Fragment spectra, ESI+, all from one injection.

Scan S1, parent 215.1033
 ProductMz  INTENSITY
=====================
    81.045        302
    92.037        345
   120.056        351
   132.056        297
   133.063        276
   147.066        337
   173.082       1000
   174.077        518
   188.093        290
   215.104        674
Composition C10H11N6+; not identified further. Another ion of the same compound would help confirm this. It comes off at 1181 s.
Assigned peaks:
215.104: precursor
188.093: C9H10N5+ loss of HCN
174.077: C8H8N5+ loss of C2H3N
173.082: C9H9N4+ loss of CH2N2
147.066: C7H7N4+ loss of C3H4N2
133.063: C7H7N3+•
132.056: C7H6N3+ loss of C3H5N3
120.056: C6H6N3+ loss of C4H5N3
92.037: C5H4N2+•
81.045: C4H5N2+

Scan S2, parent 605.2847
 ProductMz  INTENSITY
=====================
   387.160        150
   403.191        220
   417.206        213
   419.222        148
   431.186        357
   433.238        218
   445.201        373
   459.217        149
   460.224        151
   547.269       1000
Unassigned. It comes off at 1184 s.

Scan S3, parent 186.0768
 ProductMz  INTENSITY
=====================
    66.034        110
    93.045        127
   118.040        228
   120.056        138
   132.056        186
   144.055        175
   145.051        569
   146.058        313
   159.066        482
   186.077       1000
Composition C9H8N5+; not identified further. It comes off at 1232 s.
Assigned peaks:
186.077: precursor
159.066: C8H7N4+ loss of HCN
146.058: C7H6N4+•
145.051: C7H5N4+ loss of C2H3N
144.055: C8H6N3+ loss of CH2N2
132.056: C7H6N3+ loss of C2H2N2
120.056: C6H6N3+ loss of C3H2N2
118.040: C6H4N3+ loss of C3H4N2
93.045: C5H5N2+ loss of C4H3N3
66.034: C4H4N+

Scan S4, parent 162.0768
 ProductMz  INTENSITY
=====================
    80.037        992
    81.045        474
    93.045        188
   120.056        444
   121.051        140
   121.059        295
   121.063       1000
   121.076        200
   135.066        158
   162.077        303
Ion formula probably C7H8N5+. It comes off at 1235 s.
Assigned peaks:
162.077: precursor
135.066: C6H7N4+ loss of HCN
121.063: C6H7N3+•
121.051: C5H5N4+ loss of C2H3N
120.056: C6H6N3+ loss of CH2N2
93.045: C5H5N2+ loss of C2H3N3
81.045: C4H5N2+ loss of C3H3N3
80.037: C4H4N2+•

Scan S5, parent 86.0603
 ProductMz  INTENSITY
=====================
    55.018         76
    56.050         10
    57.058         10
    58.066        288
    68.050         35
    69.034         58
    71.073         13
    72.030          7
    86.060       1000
Composition C4H8NO+; not identified further. It comes off at 1367 s.
Assigned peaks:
86.060: precursor
69.034: C4H5O+ loss of NH3
68.050: C4H6N+ loss of H2O
58.066: C3H8N+ loss of CO
55.018: C3H3O+ loss of CH5N

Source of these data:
Sample origin: Arabidopsis thaliana
Acquired on: Q Exactive
Run details: material: leaves; time: 1 h after wounding; setting: ambient light; treatment: wounding; genotype: wild type (Col); method: C18 reverse phase, positive ESI, Q Exactive; extract: methanol-water (1:1)
Dataset: Athaliana WT mutant 0-6h positive mode
Accession: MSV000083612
